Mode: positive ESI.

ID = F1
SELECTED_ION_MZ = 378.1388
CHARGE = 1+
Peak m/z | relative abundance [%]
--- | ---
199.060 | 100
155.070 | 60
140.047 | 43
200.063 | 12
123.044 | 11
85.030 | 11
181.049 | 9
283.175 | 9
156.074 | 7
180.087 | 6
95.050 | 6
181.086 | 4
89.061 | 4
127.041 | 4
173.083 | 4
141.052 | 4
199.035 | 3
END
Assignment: [M+NH4]+ of C15H20O10: Glucosyringic acid, COc1cc(C(=O)O)cc(OC)c1OC1OC(CO)C(O)C(O)C1O, or an isomer much like it. Class: Tannins. Retention time: 1.3 min.
Candidates for C15H20O10 [M+NH4]+, with the chance of each: Glucosyringic acid, COc1cc(C(=O)O)cc(OC)c1OC1OC(CO)C(O)C(O)C1O 40% | Benzoic acid + 1O, 2MeO, O-Hex, COc1cc(C(=O)OC2OC(CO)C(O)C(O)C2O)cc(OC)c1O 12% | none of these 48%
Assigned peaks: 199.060 C9H11O5+ | 181.086 C10H13O3+ | 181.049 C9H9O4+ | 180.087 C6H14NO5+ | 155.070 C8H11O3+ | 140.047 C7H8O3+• | 123.044 C7H7O2+ | 95.050 C6H7O+

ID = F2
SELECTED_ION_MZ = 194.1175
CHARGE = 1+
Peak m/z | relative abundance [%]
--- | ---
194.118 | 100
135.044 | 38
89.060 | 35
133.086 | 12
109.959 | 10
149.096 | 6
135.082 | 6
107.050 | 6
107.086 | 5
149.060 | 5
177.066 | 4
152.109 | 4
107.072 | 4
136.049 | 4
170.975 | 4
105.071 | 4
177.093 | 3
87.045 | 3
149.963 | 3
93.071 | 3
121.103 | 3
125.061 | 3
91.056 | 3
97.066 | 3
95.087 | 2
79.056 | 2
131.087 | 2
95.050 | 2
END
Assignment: Composition C11H16NO2+; not identified further. Retention time: 1.4 min.
Assigned peaks: 194.118 C11H16NO2+ (precursor) | 149.096 C10H13O+ loss of CH3NO | 149.060 C9H9O2+ loss of C2H7N | 135.044 C8H7O2+ loss of C3H9N | 107.086 C8H11+ loss of C3H5NO2 | 107.050 C7H7O+ loss of C4H9NO

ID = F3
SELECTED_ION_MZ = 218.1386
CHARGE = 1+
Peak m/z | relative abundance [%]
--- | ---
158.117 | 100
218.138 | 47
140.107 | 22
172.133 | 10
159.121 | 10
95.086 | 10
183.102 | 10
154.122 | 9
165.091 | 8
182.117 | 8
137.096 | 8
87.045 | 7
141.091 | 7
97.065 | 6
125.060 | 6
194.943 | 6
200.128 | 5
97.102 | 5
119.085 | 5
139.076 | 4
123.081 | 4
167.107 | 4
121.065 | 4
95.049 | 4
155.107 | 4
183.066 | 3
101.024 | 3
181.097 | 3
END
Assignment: Composition C10H20NO4+; not identified further. Retention time: 1.4 min.
Assigned peaks: 218.138 C10H20NO4+ (precursor) | 200.128 C10H18NO3+ loss of H2O | 183.102 C10H15O3+ loss of H2O + NH3 | 172.133 C9H18NO2+ loss of CH2O2 | 165.091 C10H13O2+ loss of 2 H2O + NH3 | 158.117 C8H16NO2+ loss of C2H4O2 | 154.122 C9H16NO+ loss of CH2O2 + H2O | 141.091 C8H13O2+ loss of C2H7NO2 | 140.107 C8H14NO+ loss of C2H6O3 | 139.076 C8H11O2+ loss of C2H9NO2 | 137.096 C9H13O+ loss of CH7NO3 | 125.060 C7H9O2+ loss of C3H11NO2 | 123.081 C8H11O+ loss of C2H9NO3 | 119.085 C9H11+ loss of CH9NO4 | 97.102 C7H13+ | 97.065 C6H9O+ | 95.086 C7H11+ | 87.045 C4H7O2+

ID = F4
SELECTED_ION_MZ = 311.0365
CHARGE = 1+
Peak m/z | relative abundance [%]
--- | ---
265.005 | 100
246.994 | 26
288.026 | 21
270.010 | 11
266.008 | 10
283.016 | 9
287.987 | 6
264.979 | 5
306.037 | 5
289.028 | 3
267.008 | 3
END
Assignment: Not annotated. Retention time: 1.0 min.

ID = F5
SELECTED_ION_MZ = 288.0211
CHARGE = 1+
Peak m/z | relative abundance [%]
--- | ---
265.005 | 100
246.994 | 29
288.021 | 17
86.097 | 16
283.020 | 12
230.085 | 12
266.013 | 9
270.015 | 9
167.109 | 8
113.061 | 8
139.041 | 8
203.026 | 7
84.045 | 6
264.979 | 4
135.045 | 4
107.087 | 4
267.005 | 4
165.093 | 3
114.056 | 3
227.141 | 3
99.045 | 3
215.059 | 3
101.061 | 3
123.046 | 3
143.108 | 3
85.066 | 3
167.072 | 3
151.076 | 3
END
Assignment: Unassigned. Retention time: 1.0 min.

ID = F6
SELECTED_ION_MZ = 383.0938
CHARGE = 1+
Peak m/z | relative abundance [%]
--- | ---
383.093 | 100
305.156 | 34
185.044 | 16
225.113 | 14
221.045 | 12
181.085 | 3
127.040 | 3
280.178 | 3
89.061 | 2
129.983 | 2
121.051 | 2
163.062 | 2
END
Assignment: Unknown. Retention time: 1.3 min.

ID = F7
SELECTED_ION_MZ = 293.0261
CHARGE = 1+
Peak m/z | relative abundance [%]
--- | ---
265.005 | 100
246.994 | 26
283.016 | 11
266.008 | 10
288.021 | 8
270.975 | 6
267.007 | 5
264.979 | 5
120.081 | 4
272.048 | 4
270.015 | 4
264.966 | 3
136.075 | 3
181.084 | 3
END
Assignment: Unknown. Retention time: 1.1 min.

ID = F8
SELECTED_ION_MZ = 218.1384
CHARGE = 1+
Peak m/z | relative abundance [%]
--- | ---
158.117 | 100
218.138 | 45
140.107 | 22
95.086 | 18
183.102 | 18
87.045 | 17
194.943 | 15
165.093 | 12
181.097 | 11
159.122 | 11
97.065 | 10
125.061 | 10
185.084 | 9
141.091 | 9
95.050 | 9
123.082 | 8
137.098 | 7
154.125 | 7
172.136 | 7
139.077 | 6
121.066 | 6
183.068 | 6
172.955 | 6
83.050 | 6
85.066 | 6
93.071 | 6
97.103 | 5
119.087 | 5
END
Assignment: Composition C10H20NO4+; not identified further. Retention time: 1.3 min.
Assigned peaks: 218.138 C10H20NO4+ (precursor) | 183.102 C10H15O3+ loss of H2O + NH3 | 158.117 C8H16NO2+ loss of C2H4O2 | 141.091 C8H13O2+ loss of C2H7NO2 | 140.107 C8H14NO+ loss of C2H6O3 | 97.065 C6H9O+ | 95.086 C7H11+ | 95.050 C6H7O+ | 87.045 C4H7O2+

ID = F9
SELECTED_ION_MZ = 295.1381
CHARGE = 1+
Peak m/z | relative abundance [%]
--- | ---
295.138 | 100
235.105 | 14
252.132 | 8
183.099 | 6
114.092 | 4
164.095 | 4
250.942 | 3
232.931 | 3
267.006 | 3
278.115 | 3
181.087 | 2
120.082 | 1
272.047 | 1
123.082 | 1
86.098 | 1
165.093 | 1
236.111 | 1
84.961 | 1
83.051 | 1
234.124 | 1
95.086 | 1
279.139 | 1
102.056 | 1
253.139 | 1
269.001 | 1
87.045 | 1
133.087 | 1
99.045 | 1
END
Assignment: Not annotated. Retention time: 1.3 min.

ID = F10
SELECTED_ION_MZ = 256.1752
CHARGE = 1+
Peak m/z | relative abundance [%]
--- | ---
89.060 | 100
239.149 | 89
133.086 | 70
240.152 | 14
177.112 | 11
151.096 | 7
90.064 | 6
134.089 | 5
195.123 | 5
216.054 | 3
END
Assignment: [M+NH4]+ of C10H22O6: pentaethylene glycol, OCCOCCOCCOCCOCCO. Class: Organooxygen compounds. Retention time: 1.2 min.
Candidates for C10H22O6 [M+NH4]+, with the chance of each: pentaethylene glycol, OCCOCCOCCOCCOCCO 90% | none of these 10%
Assigned peaks: 239.149 C10H23O6+ loss of NH3 | 195.123 C8H19O5+ (piece *OCCOCCOCCOCCO) | 177.112 C8H17O4+ (piece *CCOCCOCCOCCO) | 151.096 C6H15O4+ (piece *OCCOCCOCCO) | 133.086 C6H13O3+ (piece *CCOCCOCCO) | 89.060 C4H9O2+ (piece *CCOCCO)

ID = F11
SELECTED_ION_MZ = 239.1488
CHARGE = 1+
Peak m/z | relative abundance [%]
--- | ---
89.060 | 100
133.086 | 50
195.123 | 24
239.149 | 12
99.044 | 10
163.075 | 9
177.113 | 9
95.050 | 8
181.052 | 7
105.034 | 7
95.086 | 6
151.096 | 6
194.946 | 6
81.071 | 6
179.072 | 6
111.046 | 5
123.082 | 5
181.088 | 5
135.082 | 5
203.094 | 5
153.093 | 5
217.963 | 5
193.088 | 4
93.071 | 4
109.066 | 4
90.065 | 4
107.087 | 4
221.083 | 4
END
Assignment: Composition C10H23O6+; not identified further. Class: Organooxygen compounds. May be an in-source fragment. Retention time: 1.4 min.
Assigned peaks: 239.149 C10H23O6+ (precursor) | 195.123 C8H19O5+ loss of C2H4O | 177.113 C8H17O4+ loss of C2H6O2 | 151.096 C6H15O4+ loss of C4H8O2 | 133.086 C6H13O3+ | 105.034 C7H5O+ | 99.044 C5H7O2+ | 95.086 C7H11+ | 95.050 C6H7O+ | 89.060 C4H9O2+

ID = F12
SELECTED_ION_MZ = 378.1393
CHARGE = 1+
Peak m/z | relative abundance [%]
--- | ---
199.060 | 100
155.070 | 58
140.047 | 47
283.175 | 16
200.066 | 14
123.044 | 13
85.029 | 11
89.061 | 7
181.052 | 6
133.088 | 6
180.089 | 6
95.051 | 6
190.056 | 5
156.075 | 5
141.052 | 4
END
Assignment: [M+NH4]+ of C15H20O10: Glucosyringic acid, COc1cc(C(=O)O)cc(OC)c1OC1OC(CO)C(O)C(O)C1O, or an isomer much like it. Class: Tannins. Retention time: 1.2 min.
Candidates for C15H20O10 [M+NH4]+, with the chance of each: Glucosyringic acid, COc1cc(C(=O)O)cc(OC)c1OC1OC(CO)C(O)C(O)C1O 40% | Benzoic acid + 1O, 2MeO, O-Hex, COc1cc(C(=O)OC2OC(CO)C(O)C(O)C2O)cc(OC)c1O 12% | none of these 48%
Assigned peaks: 199.060 C9H11O5+ | 155.070 C8H11O3+ | 140.047 C7H8O3+• | 123.044 C7H7O2+ | 85.029 C4H5O2+

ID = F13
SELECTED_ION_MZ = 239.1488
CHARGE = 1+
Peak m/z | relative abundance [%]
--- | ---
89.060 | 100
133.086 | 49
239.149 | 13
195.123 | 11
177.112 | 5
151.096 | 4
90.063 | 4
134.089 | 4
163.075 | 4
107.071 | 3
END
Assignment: Composition C10H23O6+; not identified further. Class: Organooxygen compounds. May be an in-source fragment. Retention time: 1.0 min.
Assigned peaks: 239.149 C10H23O6+ (precursor) | 195.123 C8H19O5+ loss of C2H4O | 177.112 C8H17O4+ loss of C2H6O2 | 151.096 C6H15O4+ loss of C4H8O2 | 133.086 C6H13O3+ | 89.060 C4H9O2+

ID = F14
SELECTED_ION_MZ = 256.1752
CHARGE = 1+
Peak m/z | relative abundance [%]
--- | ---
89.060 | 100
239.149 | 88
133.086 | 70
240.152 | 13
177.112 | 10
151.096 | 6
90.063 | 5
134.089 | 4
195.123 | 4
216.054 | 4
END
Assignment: [M+NH4]+ of C10H22O6: pentaethylene glycol, OCCOCCOCCOCCOCCO. Class: Organooxygen compounds. Retention time: 1.3 min.
Candidates for C10H22O6 [M+NH4]+, with the chance of each: pentaethylene glycol, OCCOCCOCCOCCOCCO 91% | none of these 9%
Assigned peaks: 239.149 C10H23O6+ loss of NH3 | 195.123 C8H19O5+ (piece *OCCOCCOCCOCCO) | 177.112 C8H17O4+ (piece *CCOCCOCCOCCO) | 151.096 C6H15O4+ (piece *OCCOCCOCCO) | 133.086 C6H13O3+ (piece *CCOCCOCCO) | 89.060 C4H9O2+ (piece *CCOCCO)

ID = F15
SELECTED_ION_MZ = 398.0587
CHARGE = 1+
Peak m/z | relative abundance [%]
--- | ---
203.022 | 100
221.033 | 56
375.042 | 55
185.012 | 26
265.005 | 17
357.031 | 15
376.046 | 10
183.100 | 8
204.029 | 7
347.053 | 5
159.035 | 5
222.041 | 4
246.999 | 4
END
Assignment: Unknown. Retention time: 1.1 min.

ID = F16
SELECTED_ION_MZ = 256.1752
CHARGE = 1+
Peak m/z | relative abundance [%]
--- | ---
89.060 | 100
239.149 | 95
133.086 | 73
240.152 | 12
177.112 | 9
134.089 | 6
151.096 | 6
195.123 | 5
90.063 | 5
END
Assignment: [M+NH4]+ of C10H22O6: pentaethylene glycol, OCCOCCOCCOCCOCCO. Class: Organooxygen compounds. Retention time: 1.1 min.
Candidates for C10H22O6 [M+NH4]+, with the chance of each: pentaethylene glycol, OCCOCCOCCOCCOCCO 91% | none of these 9%
Assigned peaks: 239.149 C10H23O6+ loss of NH3 | 195.123 C8H19O5+ (piece *OCCOCCOCCOCCO) | 177.112 C8H17O4+ (piece *CCOCCOCCOCCO) | 151.096 C6H15O4+ (piece *OCCOCCOCCO) | 133.086 C6H13O3+ (piece *CCOCCOCCO) | 89.060 C4H9O2+ (piece *CCOCCO)

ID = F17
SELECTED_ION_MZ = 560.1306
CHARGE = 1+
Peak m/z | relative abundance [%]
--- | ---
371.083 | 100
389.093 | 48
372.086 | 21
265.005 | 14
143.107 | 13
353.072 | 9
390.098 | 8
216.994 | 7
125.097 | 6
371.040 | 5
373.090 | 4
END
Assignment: No annotation. Retention time: 1.2 min.

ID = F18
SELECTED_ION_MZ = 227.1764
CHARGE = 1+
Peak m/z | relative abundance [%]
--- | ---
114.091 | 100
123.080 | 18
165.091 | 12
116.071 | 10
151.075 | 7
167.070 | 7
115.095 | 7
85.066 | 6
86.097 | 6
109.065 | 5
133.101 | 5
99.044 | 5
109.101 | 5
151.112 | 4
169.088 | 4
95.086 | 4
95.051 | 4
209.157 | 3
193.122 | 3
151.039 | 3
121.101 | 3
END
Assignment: Composition C12H23N2O2+; not identified further. Retention time: 1.3 min.
Assigned peaks: 151.112 C10H15O+ loss of C2H8N2O | 133.101 C10H13+ loss of C2H10N2O2 | 123.080 C8H11O+ | 116.071 C5H10NO2+ | 114.091 C6H12NO+ | 109.101 C8H13+ | 109.065 C7H9O+ | 99.044 C5H7O2+ | 95.086 C7H11+ | 86.097 C5H12N+

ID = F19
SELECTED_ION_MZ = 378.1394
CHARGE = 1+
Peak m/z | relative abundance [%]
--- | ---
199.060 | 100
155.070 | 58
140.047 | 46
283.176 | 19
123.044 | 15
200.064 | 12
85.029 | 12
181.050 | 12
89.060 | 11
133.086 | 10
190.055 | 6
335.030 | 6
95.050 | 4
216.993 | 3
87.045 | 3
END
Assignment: [M+NH4]+ of C15H20O10: Glucosyringic acid, COc1cc(C(=O)O)cc(OC)c1OC1OC(CO)C(O)C(O)C1O, or an isomer much like it. Class: Tannins. Retention time: 1.1 min.
Candidates for C15H20O10 [M+NH4]+, with the chance of each: Glucosyringic acid, COc1cc(C(=O)O)cc(OC)c1OC1OC(CO)C(O)C(O)C1O 39% | Benzoic acid + 1O, 2MeO, O-Hex, COc1cc(C(=O)OC2OC(CO)C(O)C(O)C2O)cc(OC)c1O 12% | none of these 49%
Assigned peaks: 199.060 C9H11O5+ | 181.050 C9H9O4+ | 155.070 C8H11O3+ | 140.047 C7H8O3+• | 133.086 C6H13O3+ | 123.044 C7H7O2+ | 89.060 C4H9O2+ | 85.029 C4H5O2+

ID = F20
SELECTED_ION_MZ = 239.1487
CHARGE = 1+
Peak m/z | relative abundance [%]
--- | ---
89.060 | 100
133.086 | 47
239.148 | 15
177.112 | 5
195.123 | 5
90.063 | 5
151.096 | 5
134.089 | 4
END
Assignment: Composition C10H23O6+; not identified further. Class: Organooxygen compounds. May be an in-source fragment. Retention time: 1.3 min.
Assigned peaks: 239.148 C10H23O6+ (precursor) | 195.123 C8H19O5+ loss of C2H4O | 177.112 C8H17O4+ loss of C2H6O2 | 151.096 C6H15O4+ loss of C4H8O2 | 133.086 C6H13O3+ | 89.060 C4H9O2+

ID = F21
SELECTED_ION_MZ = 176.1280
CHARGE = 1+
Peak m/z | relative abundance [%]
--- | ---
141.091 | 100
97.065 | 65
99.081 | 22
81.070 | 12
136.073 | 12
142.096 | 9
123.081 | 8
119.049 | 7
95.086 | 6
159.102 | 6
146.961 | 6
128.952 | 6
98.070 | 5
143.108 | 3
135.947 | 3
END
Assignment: Ion C8H18NO3+, likely [M+NH4]+ of C8H14O3; structure open. Retention time: 1.2 min.
Candidates for C8H14O3 [M+NH4]+, with the chance of each: 5-ethyl-5-[(1R)-1-hydroxyethyl]oxolan-2-one, CCC1(C(C)O)CCC(=O)O1 5% | 4-ethyl-5-oxohexanoic acid, CCC(CCC(=O)O)C(C)=O 5% | 6-(1-hydroxyethyl)-5-methyloxan-2-one, CC(O)C1OC(=O)CCC1C 4% | none of these 86%
Assigned peaks: 159.102 C8H15O3+ loss of NH3 | 141.091 C8H13O2+ loss of H2O + NH3 | 123.081 C8H11O+ loss of 2 H2O + NH3 | 99.081 C6H11O+ loss of C2H7NO2 | 97.065 C6H9O+ loss of C2H9NO2 | 95.086 C7H11+ loss of CH7NO3 | 81.070 C6H9+ loss of C2H9NO3

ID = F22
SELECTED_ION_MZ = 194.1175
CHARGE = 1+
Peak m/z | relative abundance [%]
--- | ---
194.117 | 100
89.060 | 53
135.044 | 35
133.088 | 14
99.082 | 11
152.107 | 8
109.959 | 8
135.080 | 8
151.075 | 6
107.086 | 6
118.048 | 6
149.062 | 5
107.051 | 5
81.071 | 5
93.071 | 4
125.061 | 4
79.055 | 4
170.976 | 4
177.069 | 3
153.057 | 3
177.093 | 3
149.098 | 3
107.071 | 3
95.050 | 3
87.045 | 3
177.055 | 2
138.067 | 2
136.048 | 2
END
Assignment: Composition C11H16NO2+; not identified further. Retention time: 1.2 min.
Assigned peaks: 194.117 C11H16NO2+ (precursor) | 152.107 C9H14NO+ loss of C2H2O | 151.075 C9H11O2+ loss of C2H5N | 135.080 C9H11O+ loss of C2H5NO | 135.044 C8H7O2+ loss of C3H9N | 107.086 C8H11+ loss of C3H5NO2 | 87.045 C4H7O2+

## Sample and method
Source given for the study: Bike
MS platform: Q Exactive
Study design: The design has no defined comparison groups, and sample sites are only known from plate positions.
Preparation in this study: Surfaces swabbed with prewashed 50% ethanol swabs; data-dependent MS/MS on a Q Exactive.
Sample: material: swab of bike, helmet or lock surface; extract: 50% ethanol swab; setting: bike and helmet surfaces
Title: Wide MS Course Human Habitat Group 1
